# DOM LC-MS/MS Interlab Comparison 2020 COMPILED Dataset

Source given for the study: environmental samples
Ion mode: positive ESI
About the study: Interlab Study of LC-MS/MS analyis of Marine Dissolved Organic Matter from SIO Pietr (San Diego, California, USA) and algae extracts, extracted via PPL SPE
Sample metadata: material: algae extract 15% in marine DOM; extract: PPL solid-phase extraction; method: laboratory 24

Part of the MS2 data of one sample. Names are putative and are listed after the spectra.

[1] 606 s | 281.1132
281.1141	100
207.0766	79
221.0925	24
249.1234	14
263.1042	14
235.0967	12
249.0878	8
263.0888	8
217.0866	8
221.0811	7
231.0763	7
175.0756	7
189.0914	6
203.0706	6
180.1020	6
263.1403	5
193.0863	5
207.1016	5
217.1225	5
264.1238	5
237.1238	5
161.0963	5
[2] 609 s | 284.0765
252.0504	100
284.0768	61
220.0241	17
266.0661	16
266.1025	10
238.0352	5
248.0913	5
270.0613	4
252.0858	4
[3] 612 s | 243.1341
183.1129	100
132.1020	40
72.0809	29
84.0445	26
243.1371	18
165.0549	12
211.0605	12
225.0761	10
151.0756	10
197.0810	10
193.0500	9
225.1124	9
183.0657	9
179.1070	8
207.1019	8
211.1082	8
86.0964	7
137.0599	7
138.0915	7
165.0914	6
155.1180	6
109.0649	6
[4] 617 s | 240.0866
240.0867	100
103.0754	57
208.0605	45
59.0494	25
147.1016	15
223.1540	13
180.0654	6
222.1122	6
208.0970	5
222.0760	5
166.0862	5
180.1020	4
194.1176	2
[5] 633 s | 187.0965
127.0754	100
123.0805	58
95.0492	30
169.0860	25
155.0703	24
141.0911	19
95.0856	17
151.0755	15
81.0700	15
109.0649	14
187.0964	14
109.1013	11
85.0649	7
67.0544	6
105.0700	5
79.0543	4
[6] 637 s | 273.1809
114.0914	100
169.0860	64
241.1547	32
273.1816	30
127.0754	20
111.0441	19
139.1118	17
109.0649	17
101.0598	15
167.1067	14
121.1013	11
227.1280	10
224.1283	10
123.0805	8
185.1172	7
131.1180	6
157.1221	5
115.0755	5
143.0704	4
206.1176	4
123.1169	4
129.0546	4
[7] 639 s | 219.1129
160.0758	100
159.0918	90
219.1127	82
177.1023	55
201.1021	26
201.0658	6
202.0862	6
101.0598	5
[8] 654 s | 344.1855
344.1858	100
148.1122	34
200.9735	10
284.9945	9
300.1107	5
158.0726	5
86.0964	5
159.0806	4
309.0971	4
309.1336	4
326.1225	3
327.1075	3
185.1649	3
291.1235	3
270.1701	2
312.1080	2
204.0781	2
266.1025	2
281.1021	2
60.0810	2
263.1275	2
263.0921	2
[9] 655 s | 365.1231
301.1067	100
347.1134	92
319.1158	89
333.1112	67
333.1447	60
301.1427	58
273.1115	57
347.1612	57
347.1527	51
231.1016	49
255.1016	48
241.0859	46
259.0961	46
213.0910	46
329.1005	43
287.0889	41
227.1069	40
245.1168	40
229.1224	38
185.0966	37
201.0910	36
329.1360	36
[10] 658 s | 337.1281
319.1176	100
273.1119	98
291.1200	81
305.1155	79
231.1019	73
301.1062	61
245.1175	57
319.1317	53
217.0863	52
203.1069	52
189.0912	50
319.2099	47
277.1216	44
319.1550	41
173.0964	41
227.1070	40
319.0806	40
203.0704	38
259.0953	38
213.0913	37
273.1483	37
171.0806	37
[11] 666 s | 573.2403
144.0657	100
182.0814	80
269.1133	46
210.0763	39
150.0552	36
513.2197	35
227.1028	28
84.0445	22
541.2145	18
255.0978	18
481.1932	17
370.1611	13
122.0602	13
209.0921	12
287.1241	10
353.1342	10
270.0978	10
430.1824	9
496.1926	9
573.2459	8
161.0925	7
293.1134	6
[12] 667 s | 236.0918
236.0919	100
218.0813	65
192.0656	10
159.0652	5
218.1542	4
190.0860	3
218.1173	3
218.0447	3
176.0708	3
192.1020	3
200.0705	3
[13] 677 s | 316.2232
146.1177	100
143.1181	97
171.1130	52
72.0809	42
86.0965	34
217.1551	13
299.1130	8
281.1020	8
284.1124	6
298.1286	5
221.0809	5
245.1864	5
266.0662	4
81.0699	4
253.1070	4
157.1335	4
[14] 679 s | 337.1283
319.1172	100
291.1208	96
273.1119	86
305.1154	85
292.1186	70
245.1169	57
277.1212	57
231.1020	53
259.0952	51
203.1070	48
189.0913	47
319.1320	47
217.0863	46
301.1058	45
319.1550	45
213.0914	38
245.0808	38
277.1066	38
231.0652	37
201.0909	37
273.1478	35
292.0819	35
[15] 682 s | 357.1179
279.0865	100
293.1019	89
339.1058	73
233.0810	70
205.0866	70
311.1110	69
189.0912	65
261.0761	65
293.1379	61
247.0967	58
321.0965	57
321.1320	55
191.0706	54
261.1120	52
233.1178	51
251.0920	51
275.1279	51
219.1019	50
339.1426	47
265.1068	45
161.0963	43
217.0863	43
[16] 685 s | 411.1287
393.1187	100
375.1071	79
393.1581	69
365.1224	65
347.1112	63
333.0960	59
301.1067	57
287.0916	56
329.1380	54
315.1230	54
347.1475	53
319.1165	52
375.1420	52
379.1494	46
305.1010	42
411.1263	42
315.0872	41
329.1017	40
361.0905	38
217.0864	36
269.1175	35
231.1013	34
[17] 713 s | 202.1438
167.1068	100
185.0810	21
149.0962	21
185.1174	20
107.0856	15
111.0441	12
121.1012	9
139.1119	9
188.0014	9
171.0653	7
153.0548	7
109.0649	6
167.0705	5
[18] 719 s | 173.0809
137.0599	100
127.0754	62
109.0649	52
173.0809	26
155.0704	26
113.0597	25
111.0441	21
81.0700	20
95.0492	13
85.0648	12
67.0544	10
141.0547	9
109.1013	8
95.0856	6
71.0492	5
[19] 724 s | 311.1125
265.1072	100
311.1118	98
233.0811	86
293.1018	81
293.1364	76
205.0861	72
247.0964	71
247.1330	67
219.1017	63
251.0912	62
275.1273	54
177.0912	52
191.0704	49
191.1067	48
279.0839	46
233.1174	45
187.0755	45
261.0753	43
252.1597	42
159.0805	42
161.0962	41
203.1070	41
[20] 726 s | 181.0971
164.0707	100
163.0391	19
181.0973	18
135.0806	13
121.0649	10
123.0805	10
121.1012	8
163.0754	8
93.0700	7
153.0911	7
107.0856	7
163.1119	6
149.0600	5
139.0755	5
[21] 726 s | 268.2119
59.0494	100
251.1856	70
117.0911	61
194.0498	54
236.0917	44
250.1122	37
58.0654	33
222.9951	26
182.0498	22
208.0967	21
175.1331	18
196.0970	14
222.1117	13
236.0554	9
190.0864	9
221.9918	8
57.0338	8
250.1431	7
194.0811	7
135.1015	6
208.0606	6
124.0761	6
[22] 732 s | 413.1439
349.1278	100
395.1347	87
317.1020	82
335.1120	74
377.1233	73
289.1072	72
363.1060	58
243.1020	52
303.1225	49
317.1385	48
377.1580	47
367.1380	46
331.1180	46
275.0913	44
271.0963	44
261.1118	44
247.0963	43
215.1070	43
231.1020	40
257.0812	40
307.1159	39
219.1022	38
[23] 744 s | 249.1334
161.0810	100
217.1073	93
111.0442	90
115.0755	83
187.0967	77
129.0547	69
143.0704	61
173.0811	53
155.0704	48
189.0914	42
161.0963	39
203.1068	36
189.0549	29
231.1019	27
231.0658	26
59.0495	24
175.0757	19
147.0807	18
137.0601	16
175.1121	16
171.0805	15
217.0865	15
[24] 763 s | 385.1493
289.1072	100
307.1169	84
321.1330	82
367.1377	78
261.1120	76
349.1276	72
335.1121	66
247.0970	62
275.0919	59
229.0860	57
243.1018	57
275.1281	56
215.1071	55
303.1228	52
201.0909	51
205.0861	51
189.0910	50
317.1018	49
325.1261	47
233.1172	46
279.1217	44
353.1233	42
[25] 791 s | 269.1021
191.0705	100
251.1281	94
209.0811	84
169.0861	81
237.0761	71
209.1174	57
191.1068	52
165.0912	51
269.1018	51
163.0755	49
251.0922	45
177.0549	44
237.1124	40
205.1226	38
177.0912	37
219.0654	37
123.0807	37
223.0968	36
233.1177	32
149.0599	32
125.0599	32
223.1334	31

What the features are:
1 (281.1132): Ion C13H17N2O5+, likely [M+H]+ of C13H16N2O5; structure open. Estimated probability 0.83.
Annotated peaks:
  161.0963: C11H13O+ loss of C2H4N2O4
  175.0756: C11H11O2+ loss of C2H6N2O3
  180.1020: C10H14NO2+ loss of C3H3NO3
  189.0914: C12H13O2+ loss of CH4N2O3
  193.0863: C11H13O3+ loss of C2H4N2O2
  203.0706: C12H11O3+ loss of CH6N2O2
  207.0766: C10H11N2O3+ loss of C3H6O2
  207.1016: C12H15O3+ loss of CH2N2O2
  221.0811: C12H13O4+ loss of CH4N2O
  221.0925: C11H13N2O3+ loss of C2H4O2
  231.0763: C12H11N2O3+ loss of CH6O2
  237.1238: C12H17N2O3+ loss of CO2
  249.0878: C12H13N2O4+ loss of CH4O
  281.1141: C13H17N2O5+ precursor
2 (284.0765): Ion formula C12H14NO7+; adduct and structure open. Estimated probability 0.94.
Annotated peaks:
  220.0241: C10H6NO5+ loss of C2H8O2
  238.0352: C10H8NO6+ loss of C2H6O
  252.0504: C11H10NO6+ loss of CH4O
  266.0661: C12H12NO6+ loss of H2O
  270.0613: C11H12NO7+ loss of CH2
  284.0768: C12H14NO7+ precursor
3 (243.1341): Ion formula C11H19N2O4+; adduct and structure open. Class: Carboxylic acids and derivatives. Estimated probability 1.00.
Annotated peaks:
  72.0809: C4H10N+ loss of C7H9NO4
  84.0445: C4H6NO+ loss of C7H13NO3
  86.0964: C5H12N+ loss of C6H7NO4
  109.0649: C7H9O+ loss of C4H10N2O3
  132.1020: C6H14NO2+ loss of C5H5NO2
  137.0599: C8H9O2+ loss of C3H10N2O2
  138.0915: C8H12NO+ loss of C3H7NO3
  151.0756: C9H11O2+ loss of C2H8N2O2
  155.1180: C8H15N2O+ loss of C3H4O3
  165.0549: C9H9O3+ loss of C2H10N2O
  165.0914: C10H13O2+ loss of CH6N2O2
  183.0657: C9H11O4+ loss of C2H8N2
  183.1129: C9H15N2O2+ loss of C2H4O2
  197.0810: C10H13O4+ loss of CH6N2
  211.1082: C10H15N2O3+ loss of CH4O
4 (240.0866): Ion formula C11H14NO5+; adduct and structure open.
Annotated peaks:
  59.0494: C3H7O+ loss of C8H7NO4
  103.0754: C5H11O2+ loss of C6H3NO3
  166.0862: C9H12NO2+ loss of C2H2O3
  180.0654: C9H10NO3+ loss of C2H4O2
  208.0605: C10H10NO4+ loss of CH4O
  222.0760: C11H12NO4+ loss of H2O
  240.0867: C11H14NO5+ precursor
5 (187.0965): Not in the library, but it fragments like Hydroxyphenyllactic acid (O=C(O)C(O)Cc1ccc(O)cc1) offset by +4.0313 = +H4. Likely C9H14O4, observed as [M+H]+. The formula is firmer than the structure.
Annotated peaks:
  67.0544: C5H7+ loss of C4H8O4
  79.0543: C6H7+ loss of C3H8O4
  81.0700: C6H9+ loss of C3H6O4
  95.0492: C6H7O+ loss of C3H8O3
  95.0856: C7H11+ loss of C2H4O4
  109.0649: C7H9O+ loss of C2H6O3
  109.1013: C8H13+ loss of CH2O4
  123.0805: C8H11O+ loss of CH2O2 + H2O
  127.0754: C7H11O2+ loss of C2H4O2
  141.0911: C8H13O2+ loss of CH2O2
  151.0755: C9H11O2+ loss of 2 H2O
  169.0860: C9H13O3+ loss of H2O
  187.0964: C9H15O4+ precursor
6 (273.1809): Ion C13H25N2O4+, likely [M+H]+ of C13H24N2O4; structure open. Class: Fatty Acyls.
Annotated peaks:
  101.0598: C5H9O2+ loss of C8H16N2O2
  109.0649: C7H9O+ loss of C6H16N2O3
  111.0441: C6H7O2+ loss of C7H18N2O2
  114.0914: C6H12NO+ loss of C7H13NO3
  115.0755: C6H11O2+ loss of C7H14N2O2
  121.1013: C9H13+ loss of C4H12N2O4
  123.0805: C8H11O+ loss of C5H14N2O3
  123.1169: C9H15+ loss of C4H10N2O4
  127.0754: C7H11O2+ loss of C6H14N2O2
  129.0546: C6H9O3+ loss of C7H16N2O
  131.1180: C6H15N2O+ loss of C7H10O3
  139.1118: C9H15O+ loss of C4H10N2O3
  143.0704: C7H11O3+ loss of C6H14N2O
  157.1221: C9H17O2+ loss of C4H8N2O2
  167.1067: C10H15O2+ loss of C3H10N2O2
  169.0860: C9H13O3+ loss of C4H12N2O
  185.1172: C10H17O3+ loss of C3H8N2O
  206.1176: C12H16NO2+ loss of CH9NO2
  224.1283: C12H18NO3+ loss of CH7NO
  227.1280: C12H19O4+ loss of CH6N2
  241.1547: C12H21N2O3+ loss of CH4O
  273.1816: C13H25N2O4+ precursor
7 (219.1129): Level 3: related to the [M+H]+ ion of C5:0 Serotonin, CCCCC(=O)NCCc1c[nH]c2ccc(O)cc12, with -C3H6 (-42.0470 Da). So [M+H]+ of C12H14N2O2. The link is tentative.
Annotated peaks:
  159.0918: C10H11N2+ loss of C2H4O2
  160.0758: C10H10NO+ loss of C2H5NO
  177.1023: C10H13N2O+ loss of C2H2O
  201.1021: C12H13N2O+ loss of H2O
  202.0862: C12H12NO2+ loss of NH3
  219.1127: C12H15N2O2+ precursor
8 (344.1855): Ion formula C20H26NO4+; adduct and structure open. Estimated probability 0.91.
Annotated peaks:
  60.0810: C3H10N+
  86.0964: C5H12N+
  148.1122: C10H14N+ loss of C10H12O4
  158.0726: C11H10O+•
  159.0806: C11H11O+ loss of C9H15NO3
  263.1275: C15H19O4+ loss of C5H7N
  344.1858: C20H26NO4+ precursor
9 (365.1231): Ion formula C18H21O8+; adduct and structure open. Estimated probability 0.97.
Annotated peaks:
  185.0966: C13H13O+ loss of C5H8O7
  201.0910: C13H13O2+ loss of C5H8O6
  213.0910: C14H13O2+ loss of C4H8O6
  227.1069: C15H15O2+ loss of C3H6O6
  229.1224: C15H17O2+ loss of C3H4O6
  231.1016: C14H15O3+ loss of C4H6O5
  241.0859: C15H13O3+ loss of C3H8O5
  245.1168: C15H17O3+ loss of C3H4O5
  255.1016: C16H15O3+ loss of C2H6O5
  259.0961: C15H15O4+ loss of C3H6O4
  273.1115: C16H17O4+ loss of C2H4O4
  301.1067: C17H17O5+ loss of CH2O2 + H2O
  347.1134: C18H19O7+ loss of H2O
10 (337.1281): Ion formula C17H21O7+; adduct and structure open. Estimated probability 0.99.
Annotated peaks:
  171.0806: C12H11O+ loss of C5H10O6
  173.0964: C12H13O+ loss of C5H8O6
  189.0912: C12H13O2+ loss of C5H8O5
  203.0704: C12H11O3+ loss of C5H10O4
  203.1069: C13H15O2+ loss of C4H6O5
  213.0913: C14H13O2+ loss of C3H8O5
  217.0863: C13H13O3+ loss of C4H8O4
  227.1070: C15H15O2+ loss of C2H6O5
  231.1019: C14H15O3+ loss of C3H6O4
  245.1175: C15H17O3+ loss of C2H4O4
  273.1119: C16H17O4+ loss of CH2O2 + H2O
  319.1176: C17H19O6+ loss of H2O
11 (573.2403): Ion formula C24H37N4O12+; adduct and structure open. Class: Carboxylic acids and derivatives. Estimated probability 0.91.
Annotated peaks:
  84.0445: C4H6NO+
  122.0602: C7H8NO+
  144.0657: C6H10NO3+
  150.0552: C8H8NO2+
  161.0925: C6H13N2O3+
  182.0814: C9H12NO3+
  209.0921: C10H13N2O3+
  210.0763: C10H12NO4+
  227.1028: C10H15N2O4+
  255.0978: C11H15N2O5+
  269.1133: C12H17N2O5+
  270.0978: C12H16NO6+
  287.1241: C12H19N2O6+
  293.1134: C14H17N2O5+
  353.1342: C16H21N2O7+
  370.1611: C16H24N3O7+
  430.1824: C18H28N3O9+ loss of C6H9NO3
  481.1932: C21H29N4O9+ loss of C3H8O3
  496.1926: C22H30N3O10+ loss of C2H7NO2
  513.2197: C22H33N4O10+ loss of C2H4O2
  541.2145: C23H33N4O11+ loss of CH4O
  573.2459: C24H37N4O12+ precursor
12 (236.0918): Ion formula C12H14NO4+; adduct and structure open. Possibly formed in the source. Estimated probability 1.00.
Annotated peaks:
  159.0652: C7H11O4+ loss of C5H3N
  176.0708: C10H10NO2+ loss of C2H4O2
  190.0860: C11H12NO2+ loss of CH2O2
  192.0656: C10H10NO3+ loss of C2H4O
  192.1020: C11H14NO2+ loss of CO2
  200.0705: C12H10NO2+ loss of 2 H2O
  218.0813: C12H12NO3+ loss of H2O
  236.0919: C12H14NO4+ precursor
13 (316.2232): Ion C15H30N3O4+, likely [M+H]+ of C15H29N3O4; structure open. Estimated probability 0.93.
Annotated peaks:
  72.0809: C4H10N+
  81.0699: C6H9+
  86.0965: C5H12N+
  143.1181: C7H15N2O+ loss of C8H15NO3
  146.1177: C7H16NO2+ loss of C8H14N2O2
  157.1335: C8H17N2O+ loss of C7H13NO3
  171.1130: C8H15N2O2+ loss of C7H15NO2
  217.1551: C10H21N2O3+ loss of C5H9NO
  245.1864: C12H25N2O3+ loss of C3H5NO
14 (337.1283): Ion formula C17H21O7+; adduct and structure open.
Annotated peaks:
  189.0913: C12H13O2+ loss of C5H8O5
  201.0909: C13H13O2+ loss of C4H8O5
  203.1070: C13H15O2+ loss of C4H6O5
  213.0914: C14H13O2+ loss of C3H8O5
  217.0863: C13H13O3+ loss of C4H8O4
  231.0652: C13H11O4+ loss of C4H10O3
  231.1020: C14H15O3+ loss of C3H6O4
  245.0808: C14H13O4+ loss of C3H8O3
  245.1169: C15H17O3+ loss of C2H4O4
  273.1119: C16H17O4+ loss of CH2O2 + H2O
  277.1066: C15H17O5+ loss of C2H4O2
  319.1172: C17H19O6+ loss of H2O
15 (357.1179): Ion C16H21O9+, likely [M+H]+ of C16H20O9; structure open.
Annotated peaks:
  161.0963: C11H13O+ loss of C5H8O8
  189.0912: C12H13O2+ loss of C4H8O7
  191.0706: C11H11O3+ loss of C5H10O6
  205.0866: C12H13O3+ loss of C4H8O6
  217.0863: C13H13O3+ loss of C3H8O6
  219.1019: C13H15O3+ loss of C3H6O6
  233.0810: C13H13O4+ loss of C3H8O5
  233.1178: C14H17O3+ loss of C2H4O6
  247.0967: C14H15O4+ loss of C2H6O5
  251.0920: C13H15O5+ loss of C3H6O4
  261.0761: C14H13O5+ loss of C2H8O4
  261.1120: C15H17O4+ loss of CH4O5
  265.1068: C14H17O5+ loss of C2H4O4
  279.0865: C14H15O6+ loss of C2H6O3
  293.1019: C15H17O6+ loss of CH2O2 + H2O
  321.0965: C16H17O7+ loss of 2 H2O
16 (411.1287): Ion formula C19H23O10+; adduct and structure open. Estimated probability 0.96.
Ranked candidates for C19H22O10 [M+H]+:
  C=C(C)C1C(O)C2OC(=O)C34OC5OC(=O)CC51C23C(O)C(CO)OC(=O)C4C, p=8%
  C=C(C)C1C(O)C2OC(=O)C34OC5OC(=O)C(O)C51C23CC(CO)OC(=O)C4C, p=5%
  other, p=87%
Annotated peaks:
  217.0864: C13H13O3+ loss of C6H10O7
  231.1013: C14H15O3+ loss of C5H8O7
  269.1175: C17H17O3+ loss of C2H6O7
  287.0916: C16H15O5+ loss of C3H8O5
  301.1067: C17H17O5+ loss of C2H6O5
  315.0872: C17H15O6+ loss of C2H8O4
  315.1230: C18H19O5+ loss of CH4O5
  329.1017: C18H17O6+ loss of CH6O4
  365.1224: C18H21O8+ loss of CH2O2
  375.1071: C19H19O8+ loss of 2 H2O
  393.1187: C19H21O9+ loss of H2O
  411.1263: C19H23O10+ precursor
17 (202.1438): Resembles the [M+NH4]+ spectrum of gamma-Decalactone (CCCCCCC1CCC(=O)O1, m/z 188.1645); the precursor differs by +O -H2. That gives C10H16O3 ([M+NH4]+). The link is tentative.
Annotated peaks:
  107.0856: C8H11+ loss of C2H9NO3
  109.0649: C7H9O+ loss of C3H11NO2
  111.0441: C6H7O2+ loss of C4H13NO
  149.0962: C10H13O+ loss of 2 H2O + NH3
  167.1068: C10H15O2+ loss of H2O + NH3
  185.1174: C10H17O3+ loss of NH3
18 (173.0809): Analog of Terrein (CC=CC1=CC(=O)C(O)C1O); mass difference +18.0106, +H2O. Ion formula C8H13O4+. The formula is firmer than the structure.
Annotated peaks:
  81.0700: C6H9+ loss of C2H4O4
  95.0492: C6H7O+ loss of C2H6O3
  109.0649: C7H9O+ loss of CH2O2 + H2O
  111.0441: C6H7O2+ loss of C2H6O2
  113.0597: C6H9O2+ loss of C2H4O2
  127.0754: C7H11O2+ loss of CH2O2
  137.0599: C8H9O2+ loss of 2 H2O
  155.0704: C8H11O3+ loss of H2O
  173.0809: C8H13O4+ precursor
19 (311.1125): Ion C15H19O7+, likely [M+H]+ of C15H18O7; structure open. Estimated probability 0.75.
Annotated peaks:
  159.0805: C11H11O+ loss of C4H8O6
  161.0962: C11H13O+ loss of C4H6O6
  177.0912: C11H13O2+ loss of C4H6O5
  187.0755: C12H11O2+ loss of C3H8O5
  191.0704: C11H11O3+ loss of C4H8O4
  191.1067: C12H15O2+ loss of C3H4O5
  203.1070: C13H15O2+ loss of C2H4O5
  205.0861: C12H13O3+ loss of C3H6O4
  219.1017: C13H15O3+ loss of C2H4O4
  233.0811: C13H13O4+ loss of C2H6O3
  233.1174: C14H17O3+ loss of CH2O4
  247.0964: C14H15O4+ loss of CH2O2 + H2O
  251.0912: C13H15O5+ loss of C2H4O2
  261.0753: C14H13O5+ loss of CH6O2
  265.1072: C14H17O5+ loss of CH2O2
  293.1018: C15H17O6+ loss of H2O
  311.1118: C15H19O7+ precursor
20 (181.0971): Ion formula C9H13N2O2+; adduct and structure open.
Annotated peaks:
  93.0700: C7H9+ loss of C2H4N2O2
  107.0856: C8H11+ loss of CH2N2O2
  121.0649: C8H9O+ loss of CH4N2O
  123.0805: C8H11O+ loss of CH2N2O
  139.0755: C8H11O2+ loss of CH2N2
  164.0707: C9H10NO2+ loss of NH3
  181.0973: C9H13N2O2+ precursor
21 (268.2119): Ion formula C12H30NO5+; adduct and structure open. Class: Organooxygen compounds.
Annotated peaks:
  57.0338: C3H5O+
  59.0494: C3H7O+
  117.0911: C6H13O2+ loss of C6H17NO3
  135.1015: C6H15O3+ loss of C6H15NO2
  175.1331: C9H19O3+ loss of C3H11NO2
  251.1856: C12H27O5+ loss of NH3
22 (413.1439): Ion C19H25O10+, likely [M+H]+ of C19H24O10; structure open.
Annotated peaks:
  215.1070: C14H15O2+ loss of C5H10O8
  219.1022: C13H15O3+ loss of C6H10O7
  231.1020: C14H15O3+ loss of C5H10O7
  243.1020: C15H15O3+ loss of C4H10O7
  247.0963: C14H15O4+ loss of C5H10O6
  261.1118: C15H17O4+ loss of C4H8O6
  271.0963: C16H15O4+ loss of C3H10O6
  275.0913: C15H15O5+ loss of C4H10O5
  289.1072: C16H17O5+ loss of C3H8O5
  303.1225: C17H19O5+ loss of C2H6O5
  317.1020: C17H17O6+ loss of C2H8O4
  317.1385: C18H21O5+ loss of CH4O5
  331.1180: C18H19O6+ loss of CH6O4
  335.1120: C17H19O7+ loss of C2H6O3
  349.1278: C18H21O7+ loss of CH2O2 + H2O
  367.1380: C18H23O8+ loss of CH2O2
  377.1233: C19H21O8+ loss of 2 H2O
  395.1347: C19H23O9+ loss of H2O
23 (249.1334): Ion C11H21O6+, likely [M+H]+ of C11H20O6; structure open. Estimated probability 0.99.
Annotated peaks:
  59.0495: C3H7O+ loss of C8H14O5
  111.0442: C6H7O2+ loss of C5H14O4
  115.0755: C6H11O2+ loss of C5H10O4
  129.0547: C6H9O3+ loss of C5H12O3
  137.0601: C8H9O2+ loss of C3H12O4
  143.0704: C7H11O3+ loss of C4H10O3
  147.0807: C10H11O+ loss of CH10O5
  155.0704: C8H11O3+ loss of C3H10O3
  161.0810: C7H13O4+ loss of C4H8O2
  173.0811: C8H13O4+ loss of C3H8O2
  187.0967: C9H15O4+ loss of C2H6O2
  217.1073: C10H17O5+ loss of CH4O
24 (385.1493): Ion C18H25O9+, likely [M+H]+ of C18H24O9; structure open. Estimated probability 0.95.
Annotated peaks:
  189.0910: C12H13O2+ loss of C6H12O7
  201.0909: C13H13O2+ loss of C5H12O7
  205.0861: C12H13O3+ loss of C6H12O6
  215.1071: C14H15O2+ loss of C4H10O7
  233.1172: C14H17O3+ loss of C4H8O6
  243.1018: C15H15O3+ loss of C3H10O6
  247.0970: C14H15O4+ loss of C4H10O5
  261.1120: C15H17O4+ loss of C3H8O5
  275.0919: C15H15O5+ loss of C3H10O4
  275.1281: C16H19O4+ loss of C2H6O5
  289.1072: C16H17O5+ loss of C2H8O4
  303.1228: C17H19O5+ loss of CH6O4
  317.1018: C17H17O6+ loss of CH8O3
  321.1330: C17H21O6+ loss of CH2O2 + H2O
  335.1121: C17H19O7+ loss of CH6O2
  349.1276: C18H21O7+ loss of 2 H2O
  353.1233: C17H21O8+ loss of CH4O
25 (269.1021): Ion formula C13H17O6+; adduct and structure open.
Annotated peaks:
  123.0807: C8H11O+ loss of C5H6O5
  125.0599: C7H9O2+ loss of C6H8O4
  149.0599: C9H9O2+ loss of C4H8O4
  163.0755: C10H11O2+ loss of C3H6O4
  165.0912: C10H13O2+ loss of C3H4O4
  169.0861: C9H13O3+ loss of C4H4O3
  177.0549: C10H9O3+ loss of C3H8O3
  177.0912: C11H13O2+ loss of C2H4O4
  191.0705: C11H11O3+ loss of C2H6O3
  191.1068: C12H15O2+ loss of CH2O4
  209.0811: C11H13O4+ loss of C2H4O2
  219.0654: C12H11O4+ loss of CH6O2
  223.0968: C12H15O4+ loss of CH2O2
  237.0761: C12H13O5+ loss of CH4O
  251.0922: C13H15O5+ loss of H2O
  269.1018: C13H17O6+ precursor
